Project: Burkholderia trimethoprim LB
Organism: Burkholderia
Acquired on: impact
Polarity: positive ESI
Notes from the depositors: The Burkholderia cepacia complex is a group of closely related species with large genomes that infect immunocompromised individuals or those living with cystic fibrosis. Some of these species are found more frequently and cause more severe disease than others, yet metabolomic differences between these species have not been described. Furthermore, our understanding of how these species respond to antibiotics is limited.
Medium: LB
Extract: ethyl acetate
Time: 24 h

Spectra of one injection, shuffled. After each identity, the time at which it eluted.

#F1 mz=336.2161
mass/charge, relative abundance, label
336.218, 7, precursor
290.210, 3, C18H28NO2+ (loss of CH2O2)
183.083, 8, 
182.081, 100, C9H12NO3+ (piece *NC(Cc1ccc(O)cc1)C(=O)O)
166.057, 3, 
165.054, 36, C9H9O3+ (piece *C(Cc1ccc(O)cc1)C(=O)O)
155.142, 4, 
147.044, 8, C9H7O2+ (loss of C10H23NO2)
137.078, 8, 
136.075, 92, C8H10NO+ tyrosine immonium
123.044, 18, C7H7O2+
119.049, 13, C8H7O+
95.084, 3, C7H11+
91.054, 6, C7H7+ benzyl/tropylium
Which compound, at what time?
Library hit: C10:0 N-Acyl Tyrosine; C19H29NO4; [M+H]+; c1(O)ccc(CC(NC(=O)CCCCCCCCC)C(=O)O)cc1. Belongs to Organic acids and derivatives / Carboxylic acids and derivatives. Observed at 9.68 min.

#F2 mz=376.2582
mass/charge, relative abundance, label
376.259, 100, precursor
358.249, 1, 
343.225, 1, 
303.189, 3, 
302.186, 15, C17H24N3O2+ (loss of C4H10O)
294.190, 1, 
293.187, 7, C19H23N3+•
292.202, 19, C16H26N3O2+ (loss of C5H8O)
276.179, 1, 
275.175, 9, C16H23N2O2+ (loss of C5H11NO)
274.192, 1, 
219.113, 2, C12H15N2O2+ (loss of C9H19NO)
218.128, 8, C12H16N3O+ (loss of C9H18O2)
210.131, 2, 
210.114, 2, 
209.128, 16, C11H17N2O2+ (loss of C10H17NO)
208.144, 6, C11H18N3O+ (loss of C10H16O2)
191.118, 2, C11H15N2O+ (loss of C10H19NO2)
126.055, 3, C6H8NO2+
125.071, 3, C6H9N2O+
Identity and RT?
Ion formula C21H34N3O3+; adduct and structure open. Likely class: Benzene and substituted derivatives. Observed at 9.47 min.

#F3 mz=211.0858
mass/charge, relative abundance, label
211.086, 100, precursor
194.079, 5, 
193.076, 44, C13H9N2+ (loss of H2O)
192.067, 4, 
185.072, 1, 
170.079, 6, 
169.076, 50, C11H9N2+ (loss of C2H2O)
168.067, 4, 
167.060, 11, C11H7N2+ (loss of C2H4O)
166.064, 2, C12H8N+ (loss of CH3NO)
154.072, 1, 
142.066, 2, 
140.049, 2, 
115.054, 3, 
98.059, 2, 
86.096, 2, 
Annotation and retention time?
Level 2: 1-acetyl beta carboline | C13H10N2O | [M+H]+ | CC(=O)c1nccc2c1[nH]c1ccccc12. Observed at 7.55 min.

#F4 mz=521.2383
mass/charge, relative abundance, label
262.126, 15, 
261.123, 100, C14H17N2O3+
233.128, 3, 
155.081, 5, C7H11N2O2+
136.075, 14, C8H10NO+
107.049, 5, C7H7O+
70.065, 7, C4H8N+
What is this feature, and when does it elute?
Ion formula C28H33N4O6+; adduct and structure open. Likely class: Carboxylic acids and derivatives. Observed at 1.95 min.

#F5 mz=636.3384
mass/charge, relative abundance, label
636.337, 47, precursor
521.274, 10, C29H37N4O5+ (loss of C5H9NO2)
377.189, 14, 
376.186, 72, C19H26N3O5+
279.133, 21, C14H19N2O4+
261.159, 14, C15H21N2O2+
261.124, 33, 
234.132, 14, 
233.163, 20, C12H19N5+•
233.128, 100, C13H17N2O2+
211.142, 5, 
136.075, 16, C8H10NO+
120.081, 33, C8H10N+
116.070, 24, C5H10NO2+
86.096, 7, C5H12N+
70.065, 33, C4H8N+
Which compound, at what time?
C34H46N5O7+; most likely C34H45N5O7 as [M+H]+. No structure assigned. Observed at 5.80 min.
Structure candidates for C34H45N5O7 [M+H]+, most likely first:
- CCC(C)C(NC(=O)C(N)Cc1ccccc1)C(=O)N1CCCC1C(=O)NC(Cc1ccc(O)cc1)C(=O)N1CCCC1C(=O)O (in silico) 0.07
- CC(C)CC(NC(=O)C(N)Cc1ccccc1)C(=O)N1CCCC1C(=O)NC(Cc1ccc(O)cc1)C(=O)N1CCCC1C(=O)O (in silico) 0.03
- something else 0.90

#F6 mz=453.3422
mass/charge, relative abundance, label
228.179, 10, 
227.174, 100, C12H23N2O2+
199.180, 8, C11H23N2O+
154.159, 5, C10H20N+
114.091, 5, C6H12NO+
86.096, 15, C5H12N+
Which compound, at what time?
Ion formula C24H45N4O4+; adduct and structure open. Likely class: Carboxylic acids and derivatives. Observed at 5.78 min.

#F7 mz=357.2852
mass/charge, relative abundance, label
357.285, 100, precursor
298.236, 8, 
175.119, 16, C6H15N4O2+ (loss of C12H22O)
158.092, 21, C6H12N3O2+ (loss of C12H25NO)
130.096, 6, 
116.070, 24, C5H10NO2+
115.086, 6, C5H11N2O+
114.102, 5, C5H12N3+
112.086, 14, C5H10N3+
70.065, 19, C4H8N+
Identity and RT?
[M+H]+ of C18H36N4O3. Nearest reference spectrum Arg-C12:0, CCCCCCCCCCCC(=O)NC(CCCN=C(N)N)C(=O)O; the fit is partial, so an isomer is as likely. The spectrum does not place double bonds or branches. Compound class: Carboxylic acids and derivatives. Observed at 8.98 min.

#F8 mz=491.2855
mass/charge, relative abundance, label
491.283, 2, precursor
263.138, 3, 
245.129, 3, 
235.144, 6, C13H19N2O2+
230.157, 9, 
229.154, 100, C11H21N2O3+
137.079, 2, 
136.076, 32, C8H10NO+
72.081, 3, 
70.065, 28, C4H8N+
What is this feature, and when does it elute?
Ion formula C25H39N4O6+; adduct and structure open. Observed at 4.79 min.

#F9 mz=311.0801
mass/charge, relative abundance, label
311.081, 100, precursor
245.104, 4, 
218.022, 4, C6H8N3O4S+ (loss of C6H7N)
173.059, 5, 
156.077, 57, C6H10N3O2+ (loss of C6H5NO2S)
156.011, 20, C6H6NO2S+ (loss of C6H9N3O2)
154.061, 5, C6H8N3O2+ (loss of C6H7NO2S)
141.052, 3, 
108.044, 40, C6H6NO+
92.049, 25, C6H6N+
Identity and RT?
Level 2: Sulfadimethoxine | C12H14N4O4S | [M+H]+ | COc1cc(NS(=O)(=O)c2ccc(N)cc2)nc(OC)n1 Could also be Sulfadoxine (COc1ncnc(NS(=O)(=O)c2ccc(N)cc2)c1OC). (Benzenoids > Benzene and substituted derivatives). Observed at 6.09 min.

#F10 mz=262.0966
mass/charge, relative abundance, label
262.097, 100, precursor
244.086, 1, 
235.085, 2, C15H11N2O+ (loss of HCN)
220.094, 2, 
219.091, 10, C15H11N2+ (loss of HNCO)
218.080, 7, 
217.076, 39, C15H9N2+ (loss of CH3NO)
120.080, 1, 
91.054, 1, 
Which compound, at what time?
Ion formula C16H12N3O+; adduct and structure open. Observed at 4.56 min.

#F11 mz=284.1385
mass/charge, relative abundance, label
284.138, 22, precursor
170.059, 5, C11H8NO+ (loss of C5H10N2O)
131.068, 11, 
130.064, 100, C9H8N+ (loss of C7H10N2O2)
Annotation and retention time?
[M+H]+ of C16H17N3O2: cyclo(L-Trp-L-Pro), O=C1NC(Cc2c[nH]c3ccccc23)C(=O)N2CCCC12, or an isomer much like it. Likely class: Carboxylic acids and derivatives. Observed at 4.21 min.
Structure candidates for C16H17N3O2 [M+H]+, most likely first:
- cyclo(L-Trp-L-Pro), O=C1NC(Cc2c[nH]c3ccccc23)C(=O)N2CCCC12 0.98
- something else 0.02

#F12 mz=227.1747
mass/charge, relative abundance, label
227.175, 100, precursor
200.183, 2, 
199.180, 19, C11H23N2O+ (loss of CO)
183.157, 3, 
182.153, 18, C11H20NO+ (loss of CH3NO)
155.162, 2, 
154.158, 21, C10H20N+ (loss of C2H3NO2)
114.091, 14, C6H12NO+ (loss of C6H11NO)
114.041, 2, 
113.034, 3, C4H5N2O2+ (loss of C8H18)
98.097, 5, C6H12N+ (loss of C6H11NO2)
87.099, 4, 
86.096, 71, C5H12N+ (loss of C7H11NO2)
84.081, 2, 
72.044, 7, C3H6NO+ (loss of C9H17NO)
69.070, 3, 
Which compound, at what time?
Ion formula C12H23N2O2+; adduct and structure open. Likely class: Carboxylic acids and derivatives. Observed at 5.76 min.

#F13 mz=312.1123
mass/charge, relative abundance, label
312.113, 47, precursor
213.067, 5, 
195.054, 5, C12H7N2O+ (loss of C8H7N)
186.074, 4, 
185.071, 45, C11H9N2O+ (loss of C9H5N)
168.064, 13, 
167.060, 100, C11H7N2+ (loss of C9H7NO)
140.048, 5, C10H6N+ (loss of C10H8N2O)
Identity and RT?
C20H14N3O+; most likely C20H13N3O as [M+H]+. No structure assigned. Observed at 9.91 min.
Structure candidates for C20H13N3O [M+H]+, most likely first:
- (1H-Indol-3-yl)(9H-pyrido[3,4-b]indol-1-yl)methanone, O=C(c1c[nH]c2ccccc12)c1nccc2c1[nH]c1ccccc12 0.50
- Marinoquinoline F, O=C(c1c[nH]c2ccccc12)c1nc2ccccc2c2cc[nH]c12 0.12
- something else 0.38

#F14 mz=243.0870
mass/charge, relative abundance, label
243.087, 100, precursor
216.076, 9, C11H10N3O2+ (loss of HCN)
200.081, 6, C11H10N3O+ (loss of HNCO)
199.070, 4, 
198.066, 53, C11H8N3O+ (loss of CH3NO)
173.090, 7, 
172.086, 50, C10H10N3+ (loss of C2HNO2)
170.071, 14, C10H8N3+ (loss of C2H3NO2)
157.064, 5, 
145.075, 11, C9H9N2+ (loss of C3H2N2O2)
130.065, 8, C9H8N+ (loss of C3H3N3O2)
120.081, 7, 
118.066, 2, 
103.054, 4, C8H7+ (loss of C4H4N4O2)
What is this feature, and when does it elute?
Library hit: lumichrome; C12H10N4O2; [M+H]+; Cc1cc2nc3[nH]c(=O)[nH]c(=O)c3nc2cc1C. Belongs to Pteridines and derivatives. Observed at 5.35 min.

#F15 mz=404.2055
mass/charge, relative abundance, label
387.180, 9, C22H27O6+ (loss of NH3)
283.118, 6, C14H19O6+ (loss of C8H11N)
267.123, 9, C14H19O5+ (loss of C8H11NO)
265.107, 10, C14H17O5+ (loss of C8H13NO)
147.064, 7, C6H11O4+
137.059, 5, C8H9O2+
129.053, 6, C6H9O3+
121.064, 28, C8H9O+
120.052, 9, 
119.049, 100, C8H7O+
111.044, 5, C6H7O2+
106.072, 4, 
105.070, 59, C8H9+
93.070, 9, C7H9+
91.054, 7, C7H7+
85.028, 3, 
83.048, 4, C5H7O+
69.033, 4, 
Annotation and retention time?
C22H30NO6+; most likely C22H26O6 as [M+NH4]+. No structure assigned. Observed at 9.17 min.
Structure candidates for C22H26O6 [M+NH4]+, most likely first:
- Cc1ccc(C2OC3COC(c4ccc(C)cc4)OC3C(C(O)CO)O2)cc1 0.44
- Cc1ccc(C2OCC(C(O)C(O)C3COC(c4ccc(C)cc4)O3)O2)cc1 0.07
- Cc1ccc(C2OCC(C3OC(c4ccc(C)cc4)OC3C(O)CO)O2)cc1 0.04
- Cc1cccc(C2OC3COC(c4cccc(C)c4)OC3C(C(O)CO)O2)c1 0.03
- something else 0.42

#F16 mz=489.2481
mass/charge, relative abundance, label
246.131, 14, 
245.128, 100, C14H17N2O2+
217.134, 3, 
154.073, 4, 
120.080, 12, C8H10N+
70.065, 7, C4H8N+
Annotation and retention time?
Ion formula C28H33N4O4+; adduct and structure open. Likely class: Carboxylic acids and derivatives. Observed at 4.07 min.

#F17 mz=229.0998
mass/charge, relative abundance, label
229.101, 5, precursor
182.100, 10, 
181.097, 100, C9H13N2O2+ (loss of CH4S)
153.102, 5, C8H13N2O+ (loss of C2H4OS)
125.071, 32, C6H9N2O+ (loss of C4H8OS)
84.044, 3, 
70.065, 6, C4H8N+ (loss of C6H9NO2S)
Annotation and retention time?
Ion formula C10H17N2O2S+; adduct and structure open. Observed at 2.95 min.

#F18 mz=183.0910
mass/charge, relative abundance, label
183.091, 100, precursor
181.078, 1, 
168.068, 5, C11H8N2+•
167.061, 1, 
156.081, 1, C11H10N+ (loss of HCN)
143.069, 1, 
142.065, 5, C10H8N+ (loss of C2H3N)
141.058, 1, 
140.048, 1, 
116.057, 2, 
115.054, 20, C9H7+ (loss of C3H4N2)
91.054, 1, C7H7+ (loss of C5H4N2)
Which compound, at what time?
[M+H]+ of C12H10N2: Harman, Cc1nccc2c1[nH]c1ccccc12. Likely class: Harmala alkaloids. Observed at 4.19 min.
Structure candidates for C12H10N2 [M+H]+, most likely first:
- Harman, Cc1nccc2c1[nH]c1ccccc12 0.93
- something else 0.07

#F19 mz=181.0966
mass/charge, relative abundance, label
181.097, 100, precursor
155.118, 12, 
153.101, 3, C8H13N2O+ (loss of CO)
127.124, 4, 
126.074, 4, 
125.070, 38, C6H9N2O+ (loss of C3H4O)
115.053, 2, 
98.061, 3, C5H8NO+ (loss of C4H5NO)
84.044, 5, C4H6NO+ (loss of C5H7NO)
70.065, 12, C4H8N+ (loss of C5H5NO2)
Identity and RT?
Ion formula C9H13N2O2+; adduct and structure open. Possibly formed in the source. Observed at 2.97 min.

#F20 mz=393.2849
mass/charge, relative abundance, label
378.264, 3, 
377.262, 20, 
376.259, 100, C21H34N3O3+ (loss of NH3)
303.190, 3, 
302.186, 20, C19H26O3+•
293.188, 9, 
292.201, 13, C16H26N3O2+ (loss of C5H11NO)
275.175, 5, C16H23N2O2+ (loss of C5H14N2O)
218.128, 3, 
209.127, 8, C11H17N2O2+ (loss of C10H20N2O)
What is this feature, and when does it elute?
Ion formula C21H37N4O3+; adduct and structure open. Likely class: Benzene and substituted derivatives. Observed at 9.50 min.
